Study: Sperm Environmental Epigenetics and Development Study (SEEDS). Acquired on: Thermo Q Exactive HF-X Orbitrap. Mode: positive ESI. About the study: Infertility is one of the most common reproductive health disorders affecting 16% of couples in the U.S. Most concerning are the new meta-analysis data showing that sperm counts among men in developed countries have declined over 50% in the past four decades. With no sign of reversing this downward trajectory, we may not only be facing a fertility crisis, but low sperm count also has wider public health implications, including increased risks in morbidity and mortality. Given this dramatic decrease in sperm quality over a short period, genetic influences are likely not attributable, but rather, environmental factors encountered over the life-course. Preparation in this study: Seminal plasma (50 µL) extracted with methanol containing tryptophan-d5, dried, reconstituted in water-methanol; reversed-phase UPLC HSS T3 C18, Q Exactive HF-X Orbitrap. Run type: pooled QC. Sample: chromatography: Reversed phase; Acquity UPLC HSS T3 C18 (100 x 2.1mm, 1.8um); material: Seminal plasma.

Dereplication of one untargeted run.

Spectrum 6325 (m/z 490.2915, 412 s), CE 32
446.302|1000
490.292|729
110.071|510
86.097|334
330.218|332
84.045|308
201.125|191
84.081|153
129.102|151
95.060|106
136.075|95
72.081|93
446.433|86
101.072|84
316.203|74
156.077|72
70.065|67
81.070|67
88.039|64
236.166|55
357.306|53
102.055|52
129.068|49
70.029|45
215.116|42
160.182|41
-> Composition C26H40N3O6+; not identified further. Possibly formed in the source. Confidence 0.96.
Annotated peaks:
  70.029 C3H4NO+
  70.065 C4H8N+
  72.081 C4H10N+
  81.070 C6H9+
  84.045 C4H6NO+
  84.081 C5H10N+
  86.097 C5H12N+
  88.039 C3H6NO2+
  95.060 C5H7N2+
  101.072 C4H9N2O+
  102.055 C4H8NO2+
  110.071 C5H8N3+
  129.102 C6H13N2O+
  136.075 C8H10NO+
  156.077 C6H10N3O2+
  236.166 C14H22NO2+
  316.203 C18H26N3O2+
  330.218 C19H28N3O2+
  446.302 C25H40N3O4+ (loss of CO2)
  490.292 precursor

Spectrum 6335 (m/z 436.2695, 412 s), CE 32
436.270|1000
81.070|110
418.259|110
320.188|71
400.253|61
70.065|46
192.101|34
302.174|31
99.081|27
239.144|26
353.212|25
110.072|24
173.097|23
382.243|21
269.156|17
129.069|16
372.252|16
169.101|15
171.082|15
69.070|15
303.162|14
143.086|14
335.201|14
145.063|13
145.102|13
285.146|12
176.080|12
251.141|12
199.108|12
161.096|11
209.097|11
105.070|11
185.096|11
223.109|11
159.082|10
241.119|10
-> Composition C24H38NO6+; not identified further. Confidence 0.99.
Annotated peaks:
  69.070 C5H9+
  70.065 C4H8N+
  81.070 C6H9+
  99.081 C6H11O+
  105.070 C8H9+
  143.086 C11H11+
  145.102 C11H13+
  161.096 C11H13O+
  169.101 C13H13+
  173.097 C12H13O+
  185.096 C13H13O+
  192.101 C11H14NO2+
  209.097 C15H13O+
  239.144 C17H19O+
  303.162 C21H21NO+•
  335.201 C23H27O2+
  353.212 C23H29O3+ (loss of CH9NO3)
  372.252 C23H34NO3+ (loss of CH2O2 + H2O)
  418.259 C24H36NO5+ (loss of H2O)
  436.270 precursor

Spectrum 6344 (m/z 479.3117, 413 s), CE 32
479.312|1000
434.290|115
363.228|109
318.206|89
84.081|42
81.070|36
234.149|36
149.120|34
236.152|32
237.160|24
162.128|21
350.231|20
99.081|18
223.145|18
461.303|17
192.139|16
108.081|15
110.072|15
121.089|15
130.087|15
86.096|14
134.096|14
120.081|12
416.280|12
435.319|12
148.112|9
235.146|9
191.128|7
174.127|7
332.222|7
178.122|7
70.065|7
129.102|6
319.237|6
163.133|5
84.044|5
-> Composition C26H43N2O6+; not identified further. Class: Carboxylic acids and derivatives. Confidence 0.97.
Annotated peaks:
  70.065 C4H8N+
  81.070 C6H9+
  84.044 C4H6NO+
  84.081 C5H10N+
  86.096 C5H12N+
  99.081 C6H11O+
  108.081 C7H10N+
  120.081 C8H10N+
  121.089 C8H11N+•
  129.102 C6H13N2O+
  130.087 C6H12NO2+
  134.096 C9H12N+
  148.112 C10H14N+
  149.120 C10H15N+•
  162.128 C11H16N+
  174.127 C12H16N+
  178.122 C11H16NO+
  191.128 C9H19O4+
  192.139 C12H18NO+
  234.149 C14H20NO2+
  236.152 C13H20N2O2+•
  237.160 C13H21N2O2+
  318.206 C19H28NO3+
  319.237 C19H31N2O2+
  332.222 C20H30NO3+
  363.228 C20H31N2O4+
  416.280 C25H38NO4+ (loss of CH5NO2)
  434.290 C25H40NO5+ (loss of CH3NO)
  461.303 C26H41N2O5+ (loss of H2O)
  479.312 precursor

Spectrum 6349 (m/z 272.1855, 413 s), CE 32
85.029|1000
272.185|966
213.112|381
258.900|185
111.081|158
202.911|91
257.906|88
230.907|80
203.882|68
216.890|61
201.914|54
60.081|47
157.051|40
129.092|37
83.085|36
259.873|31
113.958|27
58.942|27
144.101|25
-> [M+H]+ of CAR 7:1, C14H25NO4 (rule-based lipid annotation). The chain is known only by its carbons and double bonds.
Annotated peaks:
  60.081 C3H10N+
  85.029 C4H5O2+
  111.081 C7H11O+
  213.112 C11H17O4+ (loss of C3H9N)
  272.185 precursor

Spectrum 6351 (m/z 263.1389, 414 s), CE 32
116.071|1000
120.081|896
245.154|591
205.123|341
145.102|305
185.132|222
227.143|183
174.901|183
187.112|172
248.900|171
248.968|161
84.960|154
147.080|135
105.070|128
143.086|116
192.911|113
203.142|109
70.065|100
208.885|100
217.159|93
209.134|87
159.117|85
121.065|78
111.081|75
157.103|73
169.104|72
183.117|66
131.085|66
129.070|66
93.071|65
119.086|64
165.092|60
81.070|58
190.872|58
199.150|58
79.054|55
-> Composition C14H19N2O3+; not identified further. This ion alone may not settle the call. Confidence 0.97.
Annotated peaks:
  70.065 C4H8N+
  79.054 C6H7+
  81.070 C6H9+
  93.071 C7H9+
  105.070 C8H9+
  111.081 C7H11O+
  116.071 C5H10NO2+
  119.086 C9H11+
  120.081 C8H10N+
  121.065 C8H9O+
  129.070 C10H9+
  131.085 C10H11+
  143.086 C11H11+
  145.102 C11H13+
  147.080 C10H11O+
  159.117 C12H15+
  165.092 C10H13O2+ (loss of C4H6N2O)
  187.112 C13H15O+ (loss of CH4N2O2)
  205.123 C13H17O2+ (loss of CH2N2O)

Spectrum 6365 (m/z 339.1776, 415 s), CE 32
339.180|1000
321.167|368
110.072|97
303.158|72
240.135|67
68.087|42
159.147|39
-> Composition C16H28NaO6+; not identified further. Confidence 0.95.
Candidates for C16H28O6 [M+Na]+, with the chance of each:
  CC(O)CCCC(O)C=CC1C(O)CC(O)C1CCC(=O)O 0.20
  2,3,4,5-tetranor-thromboxane B1, CCCCCC(O)C=CC1OC(O)CC(O)C1CCC(=O)O 0.09
  none of these 0.71
Annotated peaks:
  321.167 C16H26NaO5+ (loss of H2O)
  339.180 precursor

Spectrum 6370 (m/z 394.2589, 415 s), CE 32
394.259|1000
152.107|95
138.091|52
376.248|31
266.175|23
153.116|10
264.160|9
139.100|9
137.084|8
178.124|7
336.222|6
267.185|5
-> Composition C22H36NO5+; not identified further. Confidence 0.99.
Annotated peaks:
  138.091 C8H12NO+
  152.107 C9H14NO+
  264.160 C15H22NO3+
  266.175 C15H24NO3+
  376.248 C22H34NO4+ (loss of H2O)
  394.259 precursor

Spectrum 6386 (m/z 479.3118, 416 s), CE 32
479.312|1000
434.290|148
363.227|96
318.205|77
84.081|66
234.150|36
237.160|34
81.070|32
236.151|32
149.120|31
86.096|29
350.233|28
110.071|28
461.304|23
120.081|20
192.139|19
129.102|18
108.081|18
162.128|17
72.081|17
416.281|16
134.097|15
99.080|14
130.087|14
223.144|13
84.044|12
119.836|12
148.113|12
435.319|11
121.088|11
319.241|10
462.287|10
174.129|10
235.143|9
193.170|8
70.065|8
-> Composition C26H43N2O6+; not identified further. Confidence 0.97.
Annotated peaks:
  70.065 C4H8N+
  72.081 C4H10N+
  81.070 C6H9+
  84.044 C4H6NO+
  84.081 C5H10N+
  86.096 C5H12N+
  99.080 C6H11O+
  108.081 C7H10N+
  120.081 C8H10N+
  129.102 C6H13N2O+
  130.087 C6H12NO2+
  134.097 C9H12N+
  149.120 C10H15N+•
  162.128 C11H16N+
  174.129 C12H16N+
  192.139 C12H18NO+
  193.170 C12H21N2+
  223.144 C12H19N2O2+
  234.150 C14H20NO2+
  237.160 C13H21N2O2+
  319.241 C24H31+
  350.233 C20H32NO4+
  363.227 C20H31N2O4+
  416.281 C25H38NO4+ (loss of CH5NO2)
  434.290 C25H40NO5+ (loss of CH3NO)
  479.312 precursor

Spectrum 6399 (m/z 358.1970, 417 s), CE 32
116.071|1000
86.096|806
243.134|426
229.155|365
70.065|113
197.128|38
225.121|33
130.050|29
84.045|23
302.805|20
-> Likely formula C16H27N3O6 ([M+H]+, ion C16H28N3O6+). Class: Carboxylic acids and derivatives. Confidence 0.94.
Candidates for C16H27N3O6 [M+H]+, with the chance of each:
  CCC(C)C(NC(=O)C(CO)NC(C)=O)C(=O)N1CCCC1C(=O)O (in silico) 0.12
  none of these 0.88
Annotated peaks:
  70.065 C4H8N+
  86.096 C5H12N+
  116.071 C5H10NO2+
  229.155 C11H21N2O3+
  243.134 C11H19N2O4+

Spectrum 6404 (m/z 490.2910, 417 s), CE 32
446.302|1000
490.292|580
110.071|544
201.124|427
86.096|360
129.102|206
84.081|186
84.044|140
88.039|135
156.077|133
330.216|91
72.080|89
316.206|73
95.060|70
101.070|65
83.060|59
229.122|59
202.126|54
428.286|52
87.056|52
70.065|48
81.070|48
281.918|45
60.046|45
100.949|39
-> Composition C26H40N3O6+; not identified further. Possibly formed in the source. Confidence 0.97.
Annotated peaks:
  70.065 C4H8N+
  72.080 C4H10N+
  81.070 C6H9+
  83.060 C4H7N2+
  84.044 C4H6NO+
  84.081 C5H10N+
  86.096 C5H12N+
  87.056 C3H7N2O+
  88.039 C3H6NO2+
  95.060 C5H7N2+
  101.070 C4H9N2O+
  110.071 C5H8N3+
  129.102 C6H13N2O+
  156.077 C6H10N3O2+
  201.124 C9H17N2O3+
  229.122 C15H17O2+
  316.206 C23H26N+
  446.302 C25H40N3O4+ (loss of CO2)
  490.292 precursor

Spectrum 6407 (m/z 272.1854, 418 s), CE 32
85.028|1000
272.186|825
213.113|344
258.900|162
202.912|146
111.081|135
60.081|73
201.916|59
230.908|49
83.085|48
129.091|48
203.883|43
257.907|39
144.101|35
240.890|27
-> [M+H]+ of CAR 7:1, C14H25NO4 (rule-based lipid annotation).
Annotated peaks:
  60.081 C3H10N+
  83.085 C6H11+
  85.028 C4H5O2+
  111.081 C7H11O+
  129.091 C7H13O2+
  213.113 C11H17O4+ (loss of C3H9N)
  272.186 precursor

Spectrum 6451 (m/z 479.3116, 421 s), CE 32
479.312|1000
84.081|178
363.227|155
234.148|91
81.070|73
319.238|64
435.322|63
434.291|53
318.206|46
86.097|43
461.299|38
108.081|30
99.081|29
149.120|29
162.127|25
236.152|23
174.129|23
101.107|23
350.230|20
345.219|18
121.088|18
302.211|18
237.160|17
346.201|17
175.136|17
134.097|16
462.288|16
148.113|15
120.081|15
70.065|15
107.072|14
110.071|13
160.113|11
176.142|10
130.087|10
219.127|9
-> Composition C26H43N2O6+; not identified further. Confidence 0.93.
Annotated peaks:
  70.065 C4H8N+
  81.070 C6H9+
  84.081 C5H10N+
  86.097 C5H12N+
  99.081 C6H11O+
  101.107 C5H13N2+
  108.081 C7H10N+
  120.081 C8H10N+
  121.088 C8H11N+•
  130.087 C6H12NO2+
  134.097 C9H12N+
  148.113 C10H14N+
  149.120 C10H15N+•
  162.127 C11H16N+
  174.129 C12H16N+
  234.148 C14H20NO2+
  237.160 C13H21N2O2+
  302.211 C19H28NO2+
  318.206 C19H28NO3+
  319.238 C19H31N2O2+
  345.219 C20H29N2O3+
  346.201 C20H28NO4+
  363.227 C20H31N2O4+
  434.291 C25H40NO5+ (loss of CH3NO)
  435.322 C25H43N2O4+ (loss of CO2)
  479.312 precursor
